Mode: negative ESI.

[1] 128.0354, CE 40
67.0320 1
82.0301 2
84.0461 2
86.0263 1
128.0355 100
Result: The ion is C5H6NO3-. Estimated probability 0.98. RT = 1.9 min.
Annotated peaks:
- m/z 82.0301 C4H4NO- (loss of CH2O2)
- m/z 84.0461 C4H6NO- (loss of CO2)
- m/z 128.0355 C5H6NO3- precursor

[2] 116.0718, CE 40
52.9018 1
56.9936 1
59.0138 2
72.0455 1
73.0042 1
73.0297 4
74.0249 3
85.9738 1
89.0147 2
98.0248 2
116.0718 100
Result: The ion is C5H10NO2-. Class: Carboxylic acids and derivatives. Estimated probability 1.00. RT = 0.1 min.
Annotated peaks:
- m/z 59.0138 C2H3O2- (loss of C3H7N)
- m/z 72.0455 C3H6NO- (loss of C2H4O)
- m/z 73.0297 C3H5O2- (loss of C2H5N)
- m/z 74.0249 C2H4NO2- (loss of C3H6)
- m/z 116.0718 C5H10NO2- precursor

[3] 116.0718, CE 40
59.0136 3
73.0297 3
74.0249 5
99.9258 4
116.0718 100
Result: The ion is C5H10NO2-. Class: Carboxylic acids and derivatives. Estimated probability 0.98. RT = 2.2 min.
Annotated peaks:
- m/z 59.0136 C2H3O2- (loss of C3H7N)
- m/z 73.0297 C3H5O2- (loss of C2H5N)
- m/z 74.0249 C2H4NO2- (loss of C3H6)
- m/z 116.0718 C5H10NO2- precursor

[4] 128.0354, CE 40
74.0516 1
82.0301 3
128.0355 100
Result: The ion is C5H6NO3-. Class: Carboxylic acids and derivatives. Estimated probability 0.95. RT = 1.5 min.
Annotated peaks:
- m/z 82.0301 C4H4NO- (loss of CH2O2)
- m/z 128.0355 C5H6NO3- precursor

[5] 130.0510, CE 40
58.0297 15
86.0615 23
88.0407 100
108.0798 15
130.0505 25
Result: The ion is C5H8NO3-. Class: Carboxylic acids and derivatives. Estimated probability 1.00. RT = 1.4 min.
Annotated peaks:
- m/z 58.0297 C2H4NO- (loss of C3H4O2)
- m/z 86.0615 C4H8NO- (loss of CO2)
- m/z 88.0407 C3H6NO2- (loss of C2H2O)
- m/z 130.0505 C5H8NO3- precursor

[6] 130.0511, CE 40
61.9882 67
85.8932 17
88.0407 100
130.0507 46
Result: The ion is C5H8NO3-. Estimated probability 1.00. RT = 0.1 min.
Annotated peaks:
- m/z 88.0407 C3H6NO2- (loss of C2H2O)
- m/z 130.0507 C5H8NO3- precursor

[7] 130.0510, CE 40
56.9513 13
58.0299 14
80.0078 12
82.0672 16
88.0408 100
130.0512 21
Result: The ion is C5H8NO3-. Class: Carboxylic acids and derivatives. Estimated probability 1.00. RT = 2.0 min.
Annotated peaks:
- m/z 58.0299 C2H4NO- (loss of C3H4O2)
- m/z 88.0408 C3H6NO2- (loss of C2H2O)
- m/z 130.0512 C5H8NO3- precursor

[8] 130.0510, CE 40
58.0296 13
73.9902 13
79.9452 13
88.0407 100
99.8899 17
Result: The ion is C5H8NO3-. Class: Carboxylic acids and derivatives. Estimated probability 1.00. RT = 0.7 min.
Annotated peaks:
- m/z 58.0296 C2H4NO- (loss of C3H4O2)
- m/z 88.0407 C3H6NO2- (loss of C2H2O)

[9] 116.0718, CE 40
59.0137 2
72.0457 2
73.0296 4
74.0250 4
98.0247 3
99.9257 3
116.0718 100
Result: The ion is C5H10NO2-. Estimated probability 1.00. RT = 1.9 min.
Annotated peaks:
- m/z 59.0137 C2H3O2- (loss of C3H7N)
- m/z 72.0457 C3H6NO- (loss of C2H4O)
- m/z 73.0296 C3H5O2- (loss of C2H5N)
- m/z 74.0250 C2H4NO2- (loss of C3H6)
- m/z 116.0718 C5H10NO2- precursor

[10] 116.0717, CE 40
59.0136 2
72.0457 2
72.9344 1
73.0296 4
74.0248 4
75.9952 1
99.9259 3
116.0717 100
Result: The ion is C5H10NO2-. Class: Carboxylic acids and derivatives. Estimated probability 1.00. RT = 1.7 min.
Annotated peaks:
- m/z 59.0136 C2H3O2- (loss of C3H7N)
- m/z 72.0457 C3H6NO- (loss of C2H4O)
- m/z 73.0296 C3H5O2- (loss of C2H5N)
- m/z 74.0248 C2H4NO2- (loss of C3H6)
- m/z 116.0717 C5H10NO2- precursor

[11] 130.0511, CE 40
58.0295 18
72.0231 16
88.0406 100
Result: The ion is C5H8NO3-. Estimated probability 1.00. RT = 1.2 min.
Annotated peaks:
- m/z 58.0295 C2H4NO- (loss of C3H4O2)
- m/z 88.0406 C3H6NO2- (loss of C2H2O)

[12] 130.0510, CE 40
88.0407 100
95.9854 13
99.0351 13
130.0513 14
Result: The ion is C5H8NO3-. Estimated probability 1.00. RT = 0.9 min.
Annotated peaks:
- m/z 88.0407 C3H6NO2- (loss of C2H2O)
- m/z 130.0513 C5H8NO3- precursor

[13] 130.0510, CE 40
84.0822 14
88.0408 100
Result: The ion is C5H8NO3-. Class: Carboxylic acids and derivatives. Estimated probability 0.99. RT = 2.3 min.
Annotated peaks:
- m/z 88.0408 C3H6NO2- (loss of C2H2O)

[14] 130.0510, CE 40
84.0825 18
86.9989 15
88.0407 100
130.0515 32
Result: The ion is C5H8NO3-. Estimated probability 0.93. RT = 2.5 min.
Annotated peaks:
- m/z 88.0407 C3H6NO2- (loss of C2H2O)
- m/z 130.0515 C5H8NO3- precursor

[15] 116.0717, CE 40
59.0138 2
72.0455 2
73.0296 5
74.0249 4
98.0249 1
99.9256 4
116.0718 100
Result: The ion is C5H10NO2-. Class: Carboxylic acids and derivatives. Estimated probability 1.00. RT = 1.1 min.
Annotated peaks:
- m/z 59.0138 C2H3O2- (loss of C3H7N)
- m/z 72.0455 C3H6NO- (loss of C2H4O)
- m/z 73.0296 C3H5O2- (loss of C2H5N)
- m/z 74.0249 C2H4NO2- (loss of C3H6)
- m/z 116.0718 C5H10NO2- precursor

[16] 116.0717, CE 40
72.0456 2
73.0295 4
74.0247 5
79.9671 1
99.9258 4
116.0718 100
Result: The ion is C5H10NO2-. Estimated probability 1.00. RT = 1.5 min.
Annotated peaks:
- m/z 72.0456 C3H6NO- (loss of C2H4O)
- m/z 73.0295 C3H5O2- (loss of C2H5N)
- m/z 74.0247 C2H4NO2- (loss of C3H6)
- m/z 116.0718 C5H10NO2- precursor

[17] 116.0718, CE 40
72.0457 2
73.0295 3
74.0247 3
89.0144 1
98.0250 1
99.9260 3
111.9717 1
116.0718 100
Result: The ion is C5H10NO2-. Estimated probability 1.00. RT = 2.4 min.
Annotated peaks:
- m/z 72.0457 C3H6NO- (loss of C2H4O)
- m/z 73.0295 C3H5O2- (loss of C2H5N)
- m/z 74.0247 C2H4NO2- (loss of C3H6)
- m/z 116.0718 C5H10NO2- precursor

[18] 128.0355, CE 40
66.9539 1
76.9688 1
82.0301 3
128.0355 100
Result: The ion is C5H6NO3-. Estimated probability 0.92. RT = 1.0 min.
Annotated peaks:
- m/z 82.0301 C4H4NO- (loss of CH2O2)
- m/z 128.0355 C5H6NO3- precursor

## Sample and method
Species: Mus musculus
MS platform: Thermo Q Exactive Orbitrap
Sample metadata: material: tumor interstitial fluid (pancreatic ductal adenocarcinoma); genotype: myeloid Arg1 knockout (LysM-Cre; Arg1fl/fl); chromatography: HILIC; XBridge Amide (100 x 4.6mm,3.5um)
Title: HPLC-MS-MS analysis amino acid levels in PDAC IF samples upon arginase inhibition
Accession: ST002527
